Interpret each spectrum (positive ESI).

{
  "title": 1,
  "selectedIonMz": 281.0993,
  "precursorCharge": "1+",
  "peak_list": [[136.0620, 1.00, "C5H6N5+"], [162.0412, 0.90, "C6H4N5O+"], [120.0657, 0.17, "C4H10NO3+"], [281.0997, 0.12, "precursor"], [166.0865, 0.06], [118.0322, 0.06], [120.0809, 0.05]]
}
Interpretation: C10H13N6O4+; most likely C10H12N6O4 as [M+H]+. No structure assigned. (p = 0.99). tR 1.1 min.
Candidates for C10H12N6O4 [M+H]+, with the chance of each: 3-hydroxy-2-(7H-purin-6-ylcarbamoylamino)butanoic acid, CC(O)C(NC(=O)Nc1ncnc2nc[nH]c12)C(=O)O, p=0.47 | none of these, p=0.53

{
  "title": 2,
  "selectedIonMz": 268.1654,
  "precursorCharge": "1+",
  "peak_list": [[209.1286, 1.00, "C11H17N2O2+ loss of C2H5NO"], [268.1658, 0.96, "precursor"], [226.1552, 0.53, "C11H20N3O2+ loss of C2H2O"], [210.1323, 0.05]]
}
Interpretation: C13H22N3O3+; most likely C13H21N3O3 as [M+H]+. No structure assigned. Class: Carboxylic acids and derivatives. (p = 0.94). tR 1.1 min.
Candidates for C13H21N3O3 [M+H]+, with the chance of each: CC(=O)NCCCCC1NC(=O)C2CCCN2C1=O (in silico), p=0.21 | none of these, p=0.79

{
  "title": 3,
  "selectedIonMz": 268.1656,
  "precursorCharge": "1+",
  "peak_list": [[209.1287, 1.00, "C11H17N2O2+ loss of C2H5NO"], [268.1658, 0.94, "precursor"], [226.1552, 0.54, "C11H20N3O2+ loss of C2H2O"], [210.1322, 0.05]]
}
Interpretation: Composition C13H22N3O3+; not identified further. (p = 1.00). tR 1.2 min.

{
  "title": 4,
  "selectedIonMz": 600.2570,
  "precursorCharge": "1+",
  "peak_list": [[600.2571, 1.00, "precursor"], [583.2303, 0.32, "C29H33F2N6O3S+ loss of NH3"], [414.1566, 0.20], [496.1624, 0.15, "C25H24F2N5O2S+"], [584.2327, 0.06], [315.0641, 0.05], [582.2455, 0.03, "C29H34F2N7O2S+ loss of H2O"], [497.1634, 0.03], [440.1361, 0.03, "C22H20F2N5OS+"], [468.1676, 0.03, "C24H24F2N5OS+"], [415.1600, 0.03], [514.1724, 0.03, "C25H26F2N5O3S+ loss of C4H10N2"], [332.0669, 0.02, "C16H12F2N3OS+"], [397.1298, 0.02, "C21H19F2N4S+"], [314.0564, 0.02], [565.2181, 0.02, "C29H31F2N6O2S+ loss of H2O + NH3"], [513.1885, 0.02, "C25H27F2N6O2S+ loss of C4H9NO"], [540.2332, 0.02], [495.1768, 0.01, "C25H25F2N6OS+"]]
}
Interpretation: Formula only (level 4): C29H35F2N7O3S, [M+H]+. tR 1.3 min.

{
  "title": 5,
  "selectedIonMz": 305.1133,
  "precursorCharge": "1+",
  "peak_list": [[200.1070, 1.00, "C13H14NO+"], [217.1337, 0.99, "C13H17N2O+ loss of C2O4"], [270.0762, 0.34, "C15H12NO4+ loss of H2O + NH3"], [305.1133, 0.22, "precursor"], [261.1235, 0.19, "C14H17N2O3+ loss of CO2"], [269.0922, 0.18, "C15H13N2O3+ loss of 2 H2O"], [172.0758, 0.16, "C11H10NO+"], [226.0864, 0.14, "C14H12NO2+ loss of CH5NO3"], [288.0868, 0.08, "C15H14NO5+ loss of NH3"], [218.1372, 0.07], [201.1104, 0.07], [243.1130, 0.07, "C14H15N2O2+ loss of CH2O3"], [200.0708, 0.06, "C12H10NO2+"], [287.1027, 0.06, "C15H15N2O4+ loss of H2O"], [173.0962, 0.04, "C12H13O+"]]
}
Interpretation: Composition C15H17N2O5+; not identified further. (p = 0.93). tR 1.6 min.

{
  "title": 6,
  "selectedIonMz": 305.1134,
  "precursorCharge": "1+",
  "peak_list": [[200.1071, 1.00, "C13H14NO+"], [217.1338, 1.00, "C13H17N2O+ loss of C2O4"], [270.0763, 0.35, "C15H12NO4+ loss of H2O + NH3"], [305.1134, 0.22, "precursor"], [269.0923, 0.19, "C15H13N2O3+ loss of 2 H2O"], [261.1237, 0.18, "C14H17N2O3+ loss of CO2"], [226.0865, 0.16, "C14H12NO2+ loss of CH5NO3"], [172.0759, 0.15, "C11H10NO+"], [288.0869, 0.08, "C15H14NO5+ loss of NH3"], [201.1105, 0.07], [200.0708, 0.07, "C12H10NO2+"], [218.1373, 0.07], [287.1029, 0.07, "C15H15N2O4+ loss of H2O"], [243.1130, 0.06, "C14H15N2O2+ loss of CH2O3"]]
}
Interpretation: Composition C15H17N2O5+; not identified further. (p = 0.93). tR 1.7 min.

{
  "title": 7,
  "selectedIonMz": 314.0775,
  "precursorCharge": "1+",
  "peak_list": [[252.0770, 1.00, "C14H10N3O2+ loss of CH2O3"], [296.0669, 0.32, "C15H10N3O4+ loss of H2O"], [314.0775, 0.32, "precursor"], [253.0807, 0.08], [278.0564, 0.06, "C15H8N3O3+ loss of 2 H2O"]]
}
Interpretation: C15H12N3O5+; most likely C15H11N3O5 as [M+H]+. No structure assigned. (p = 0.97). tR 1.8 min.

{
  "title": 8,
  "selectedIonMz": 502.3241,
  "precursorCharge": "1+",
  "peak_list": [[502.3241, 1.00, "precursor"], [303.2393, 0.72, "C14H31N4O3+"], [285.1447, 0.29, "C13H21N2O5+"], [200.0919, 0.20, "C9H14NO4+"], [318.2025, 0.16, "C14H28N3O5+"], [185.1285, 0.16, "C9H17N2O2+"], [267.1342, 0.12, "C13H19N2O4+"], [384.2134, 0.11, "C18H30N3O6+"], [201.1234, 0.11, "C9H17N2O3+"], [304.2427, 0.07], [129.1025, 0.07, "C6H13N2O+"], [116.0708, 0.06, "C5H10NO2+"], [385.2449, 0.06, "C18H33N4O5+"], [168.1019, 0.06, "C9H14NO2+"], [100.0757, 0.04, "C5H10NO+"], [302.2078, 0.03, "C14H28N3O4+"], [102.0551, 0.03, "C4H8NO2+"], [100.0393, 0.03, "C4H6NO2+"], [286.1478, 0.03]]
}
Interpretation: C23H44N5O7+; most likely C23H43N5O7 as [M+H]+. No structure assigned. (p = 0.98). tR 1.9 min.

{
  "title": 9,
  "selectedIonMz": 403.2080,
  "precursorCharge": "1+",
  "peak_list": [[403.2083, 1.00, "precursor"], [244.1183, 0.75, "C11H18NO5+"], [319.1657, 0.39, "C17H23N2O4+ loss of CH8O4"], [367.1868, 0.23, "C18H27N2O6+ loss of 2 H2O"], [194.0450, 0.21, "C9H8NO4+"], [385.1974, 0.21, "C18H29N2O7+ loss of H2O"], [241.1549, 0.19, "C12H21N2O3+"], [201.1236, 0.15, "C9H17N2O3+"], [349.1767, 0.11, "C18H25N2O5+ loss of 3 H2O"], [226.1076, 0.10, "C11H16NO4+"], [208.0971, 0.09, "C11H14NO3+"], [243.1343, 0.09, "C11H19N2O4+"], [116.0707, 0.07, "C5H10NO2+"], [202.1271, 0.06], [251.1399, 0.06, "C13H19N2O3+"], [272.1131, 0.05, "C12H18NO6+"], [100.0758, 0.05, "C5H10NO+"], [195.1497, 0.05, "C11H19N2O+"], [320.1689, 0.04], [129.1024, 0.04, "C6H13N2O+"], [196.0970, 0.04, "C10H14NO3+"], [245.1220, 0.04], [337.1760, 0.04, "C17H25N2O5+ loss of CH6O3"], [331.1652, 0.04, "C18H23N2O4+ loss of H8O4"], [132.1020, 0.04, "C6H14NO2+"], [102.0551, 0.03, "C4H8NO2+"], [186.0765, 0.03, "C8H12NO4+"], [110.0714, 0.03]]
}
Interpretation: C18H31N2O8+; most likely C18H30N2O8 as [M+H]+. No structure assigned. (p = 0.89). tR 1.9 min.

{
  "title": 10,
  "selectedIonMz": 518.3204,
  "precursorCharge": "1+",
  "peak_list": [[200.0919, 1.00, "C9H14NO4+"], [518.3188, 0.75, "precursor"], [201.1235, 0.51, "C9H17N2O3+"], [319.2342, 0.49, "C14H31N4O4+"], [100.0758, 0.15, "C5H10NO+"], [400.2082, 0.14, "C18H30N3O7+"], [288.1194, 0.12, "C11H18N3O6+"], [301.1397, 0.09, "C13H21N2O6+"], [182.0815, 0.09, "C9H12NO3+"], [334.1976, 0.08, "C14H28N3O6+"], [185.1284, 0.07, "C9H17N2O2+"], [318.2029, 0.06, "C14H28N3O5+"], [159.0764, 0.06, "C6H11N2O3+"], [385.2451, 0.06, "C18H33N4O5+"], [201.0954, 0.05], [129.1024, 0.05, "C6H13N2O+"], [320.2379, 0.05], [154.0864, 0.05, "C8H12NO2+"], [229.1186, 0.05, "C10H17N2O4+"], [119.1179, 0.04, "C5H15N2O+"], [202.1270, 0.04], [183.1128, 0.04, "C9H15N2O2+"]]
}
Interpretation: C23H44N5O8+; most likely C23H43N5O8 as [M+H]+. No structure assigned. (p = 0.97). tR 2.2 min.
Candidates for C23H43N5O8 [M+H]+, with the chance of each: NCCCCCN(O)C(=O)CCC(=O)NCCCCCN(O)C(=O)CCC(=O)NCCCCC(=O)O (in silico), p=0.09 | CC(C)C(NC(=O)CCC(=O)N(O)CCCCCNC(=O)CCC(=O)N(O)CCCCCN)C(=O)O (in silico), p=0.08 | none of these, p=0.83

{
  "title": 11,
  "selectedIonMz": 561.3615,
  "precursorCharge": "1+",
  "peak_list": [[243.1342, 1.00, "C11H19N2O4+ (piece *C(=O)CCC(=O)NCCCCCN(O)C(C)=O)"], [201.1235, 0.77, "C9H17N2O3+"], [561.3614, 0.72, "precursor"], [319.2343, 0.53, "C14H31N4O4+ (piece *N(O)CCCCCNC(=O)CCC(=O)N(O)CCCCCN)"], [401.2400, 0.13, "C18H33N4O6+"], [443.2505, 0.11, "C20H35N4O7+"], [361.2449, 0.10, "C16H33N4O5+"], [244.1377, 0.07], [183.1130, 0.07, "C9H15N2O2+"], [165.1024, 0.06, "C9H13N2O+"], [320.2378, 0.05], [102.0914, 0.05, "C5H12NO+"]]
}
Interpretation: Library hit: deferoxamine; C25H48N6O8; [M+H]+; C(CCCCN(O)C(C)=O)NC(=O)CCC(=O)N(O)CCCCCNC(=O)CCC(=O)N(O)CCCCCN. Isomers are not excluded. Belongs to Organic acids and derivatives / Carboxylic acids and derivatives. tR 2.4 min.

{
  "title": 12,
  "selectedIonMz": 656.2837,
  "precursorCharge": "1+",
  "peak_list": [[656.2835, 1.00, "precursor"], [414.1566, 0.23], [496.1623, 0.20, "C24H23FN5O6+"], [638.2754, 0.08, "C31H37FN7O7+ loss of H2O"], [397.1544, 0.08, "C25H21N2O3+"], [468.1678, 0.05, "C23H23FN5O5+"], [379.1428, 0.05], [397.1300, 0.04], [315.0644, 0.04, "C13H8FN6O3+"], [299.0696, 0.03], [480.1675, 0.03, "C24H23FN5O5+"], [497.1661, 0.03], [371.2289, 0.03, "C17H31N4O5+"], [415.1600, 0.03], [298.0855, 0.03], [498.1781, 0.02, "C24H25FN5O6+"], [215.0479, 0.02, "C9H4FN6+"], [169.0975, 0.02], [366.1473, 0.02], [596.2621, 0.02, "C29H35FN7O6+ loss of C2H4O2"], [270.0668, 0.02], [314.0565, 0.02], [297.0538, 0.02, "C13H6FN6O2+"], [364.1325, 0.02, "C18H15FN7O+"], [639.2786, 0.02], [637.2399, 0.02], [481.1741, 0.02, "C21H26FN4O8+"], [217.0638, 0.01, "C9H6FN6+"]]
}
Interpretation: Formula only (level 4): C31H38FN7O8, [M+H]+. tR 2.4 min.

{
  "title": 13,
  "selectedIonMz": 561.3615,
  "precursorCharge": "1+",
  "peak_list": [[243.1343, 1.00, "C11H19N2O4+ (piece *C(=O)CCC(=O)NCCCCCN(O)C(C)=O)"], [201.1236, 0.82, "C9H17N2O3+"], [561.3615, 0.66, "precursor"], [319.2344, 0.51, "C14H31N4O4+ (piece *N(O)CCCCCNC(=O)CCC(=O)N(O)CCCCCN)"], [401.2402, 0.16, "C18H33N4O6+"], [361.2451, 0.14, "C16H33N4O5+"], [443.2509, 0.12, "C20H35N4O7+"], [183.1131, 0.08, "C9H15N2O2+"], [244.1377, 0.07], [165.1025, 0.05, "C9H13N2O+"], [320.2381, 0.04], [202.1269, 0.04]]
}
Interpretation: [M+H]+ of deferoxamine (C25H48N6O8); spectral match. CC(=O)N(O)CCCCCNC(=O)CCC(=O)N(O)CCCCCNC(=O)CCC(=O)N(O)CCCCCN. (Organic acids and derivatives / Carboxylic acids and derivatives). tR 2.5 min.

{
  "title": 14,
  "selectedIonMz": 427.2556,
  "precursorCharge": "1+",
  "peak_list": [[267.1343, 1.00, "C13H19N2O4+"], [243.1343, 0.70, "C11H19N2O4+"], [201.1236, 0.54, "C9H17N2O3+"], [161.1287, 0.22, "C7H17N2O2+"], [168.1022, 0.21, "C9H14NO2+"], [227.1393, 0.18, "C11H19N2O3+"], [185.1286, 0.18, "C9H17N2O2+"], [268.1379, 0.09], [144.1021, 0.07, "C7H14NO2+"], [100.0394, 0.06, "C4H6NO2+"], [116.0707, 0.06, "C5H10NO2+"], [102.0914, 0.05, "C5H12NO+"], [244.1378, 0.05], [427.2566, 0.05, "precursor"]]
}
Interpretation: Tentative composition C20H35N4O6+. (p = 0.51). tR 2.6 min.

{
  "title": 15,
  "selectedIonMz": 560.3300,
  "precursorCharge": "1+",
  "peak_list": [[200.0919, 1.00, "C9H14NO4+"], [201.1235, 0.73, "C9H17N2O3+"], [243.1342, 0.33, "C11H19N2O4+"], [361.2450, 0.30, "C16H33N4O5+"], [227.1393, 0.21, "C11H19N2O3+"], [316.1143, 0.14, "C12H18N3O7+"], [187.0715, 0.13, "C7H11N2O4+"], [100.0758, 0.13, "C5H10NO+"], [161.1286, 0.13, "C7H17N2O2+"], [182.0815, 0.10, "C9H12NO3+"], [283.1290, 0.09, "C13H19N2O5+"], [301.1399, 0.08, "C13H21N2O6+"], [281.1499, 0.07, "C14H21N2O4+"], [318.2022, 0.07, "C14H28N3O5+"], [154.0865, 0.06, "C8H12NO2+"], [202.1271, 0.04], [362.2481, 0.04], [159.0766, 0.04, "C6H11N2O3+"], [185.1286, 0.04, "C9H17N2O2+"]]
}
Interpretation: C25H46N5O9+; most likely C25H45N5O9 as [M+H]+. No structure assigned. (p = 0.94). tR 2.8 min.
Candidates for C25H45N5O9 [M+H]+, with the chance of each: CC(=O)NCCCCCN(O)C(=O)CCC(=O)NCCCCCN(O)C(=O)CCC(=O)NC(C(=O)O)C(C)C (in silico), p=0.05 | CC(=O)NCCCCCN(O)C(=O)CCC(=O)NCCCCCN(O)C(=O)CCC(=O)NCCCCC(=O)O (in silico), p=0.05 | CC(=O)N(O)CCCCCNC(=O)CCC(=O)N(O)CCCCCNC(=O)CCC(=O)N(O)CCCCC=O (in silico), p=0.04 | none of these, p=0.86

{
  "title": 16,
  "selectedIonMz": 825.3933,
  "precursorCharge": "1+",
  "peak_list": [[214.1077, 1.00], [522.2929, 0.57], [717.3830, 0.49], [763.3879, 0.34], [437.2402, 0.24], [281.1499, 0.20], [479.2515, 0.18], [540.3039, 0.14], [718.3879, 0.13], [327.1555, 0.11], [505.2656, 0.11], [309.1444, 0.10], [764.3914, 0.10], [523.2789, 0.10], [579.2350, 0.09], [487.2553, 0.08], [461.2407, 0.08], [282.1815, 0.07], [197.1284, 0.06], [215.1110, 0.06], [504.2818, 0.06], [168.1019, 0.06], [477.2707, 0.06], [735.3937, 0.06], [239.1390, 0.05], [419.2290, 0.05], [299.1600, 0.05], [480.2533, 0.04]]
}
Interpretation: No annotation. tR 2.9 min.

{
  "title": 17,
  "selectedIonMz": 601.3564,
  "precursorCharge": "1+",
  "peak_list": [[201.1235, 1.00, "C9H17N2O3+"], [401.2398, 0.84, "C18H33N4O6+"], [601.3562, 0.30, "precursor"], [283.1290, 0.15, "C13H19N2O5+"], [183.1130, 0.14, "C9H15N2O2+"], [166.0864, 0.13, "C9H12NO2+"], [402.2431, 0.10], [165.1024, 0.08, "C9H13N2O+"], [301.1396, 0.07, "C13H21N2O6+"], [154.0864, 0.07, "C8H12NO2+"], [100.0394, 0.06, "C4H6NO2+"], [202.1270, 0.04]]
}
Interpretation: Neutral formula C27H48N6O9 ([M+H]+); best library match deferrioxamine E, SMILES O=C1CCC(=O)N(O)CCCCCNC(=O)CCC(=O)N(O)CCCCCNC(=O)CCC(=O)N(O)CCCCCN1. tR 3.0 min.

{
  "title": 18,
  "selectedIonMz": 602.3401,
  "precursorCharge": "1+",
  "peak_list": [[358.1612, 1.00, "C15H24N3O7+"], [201.1235, 0.90, "C9H17N2O3+"], [243.1341, 0.54, "C11H19N2O4+"], [229.1185, 0.43, "C10H17N2O4+"], [401.2398, 0.28, "C18H33N4O6+"], [215.1392, 0.20, "C10H19N2O3+"], [245.0770, 0.15, "C9H13N2O6+"], [402.2436, 0.13], [443.2503, 0.12, "C20H35N4O7+"], [183.1131, 0.11, "C9H15N2O2+"], [202.1272, 0.10], [132.1020, 0.08, "C6H14NO2+"], [359.1643, 0.08], [155.0704, 0.08, "C8H11O3+"], [283.1289, 0.08, "C13H19N2O5+"], [166.0865, 0.07, "C9H12NO2+"], [245.1862, 0.07, "C12H25N2O3+"], [361.2452, 0.06, "C16H33N4O5+"], [102.0551, 0.06, "C4H8NO2+"], [165.1023, 0.05, "C9H13N2O+"], [185.1286, 0.05, "C9H17N2O2+"], [340.1515, 0.05, "C15H22N3O6+"], [136.0760, 0.05, "C8H10NO+"], [154.0862, 0.05, "C8H12NO2+"], [330.1664, 0.05, "C14H24N3O6+"], [157.1339, 0.04, "C8H17N2O+"], [471.2442, 0.04, "C21H35N4O8+"], [342.2027, 0.04, "C16H28N3O5+"]]
}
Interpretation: C27H48N5O10+; most likely C27H47N5O10 as [M+H]+. No structure assigned. (p = 0.95). tR 3.2 min.

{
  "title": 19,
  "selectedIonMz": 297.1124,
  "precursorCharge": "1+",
  "peak_list": [[233.0964, 1.00, "C17H13O+ loss of CH2O2 + H2O"], [205.1014, 0.57, "C16H13+ loss of C2H4O4"], [183.0443, 0.54, "C12H7O2+"], [261.0913, 0.51, "C18H13O2+ loss of 2 H2O"], [251.1070, 0.43, "C17H15O2+ loss of CH2O2"], [105.0336, 0.35, "C7H5O+"], [279.1020, 0.20, "C18H15O3+ loss of H2O"], [173.0599, 0.16, "C11H9O2+"], [215.0858, 0.15, "C17H11+ loss of CH6O4"], [269.0923, 0.13], [161.0600, 0.12, "C10H9O2+"], [219.0807, 0.11, "C16H11O+ loss of C2H6O3"], [297.1124, 0.09, "precursor"], [129.0701, 0.08, "C10H9+"], [234.0998, 0.08], [241.0974, 0.07], [262.0947, 0.07], [223.1123, 0.06, "C16H15O+ loss of C2H2O3"], [147.0442, 0.06, "C9H7O2+"], [145.0649, 0.05, "C10H9O+"], [261.0334, 0.05], [131.0493, 0.05, "C9H7O+"], [213.1600, 0.05], [206.1048, 0.04], [252.1106, 0.04]]
}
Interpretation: Composition C18H17O4+; not identified further. (p = 1.00). tR 3.4 min.

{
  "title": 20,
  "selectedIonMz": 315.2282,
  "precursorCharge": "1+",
  "peak_list": [[213.1599, 1.00, "C11H21N2O2+"], [279.2069, 0.48, "C16H27N2O2+ loss of 2 H2O"], [195.1493, 0.37, "C11H19N2O+"], [297.2175, 0.29, "C16H29N2O3+ loss of H2O"], [112.0758, 0.21, "C6H10NO+"], [196.1333, 0.18, "C11H18NO2+"], [178.1227, 0.11], [214.1635, 0.05], [283.1444, 0.04]]
}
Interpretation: C16H31N2O4+; most likely C16H30N2O4 as [M+H]+. No structure assigned. (p = 0.96). tR 3.4 min.
Candidates for C16H30N2O4 [M+H]+, with the chance of each: CC(C)CC(=O)NCC1CCC(NC(=O)CC(C)C)C(O)O1, p=0.15 | none of these, p=0.85

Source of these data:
Sample origin: Streptomyces sp.
Instrument: Q Exactive
Preparation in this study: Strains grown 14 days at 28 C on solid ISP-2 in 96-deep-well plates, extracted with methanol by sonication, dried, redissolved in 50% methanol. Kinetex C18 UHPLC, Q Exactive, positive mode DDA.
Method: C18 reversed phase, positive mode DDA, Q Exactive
Extract: methanol
Material: culture extract
Medium: ISP-2 agar
Time: 14 days
Title: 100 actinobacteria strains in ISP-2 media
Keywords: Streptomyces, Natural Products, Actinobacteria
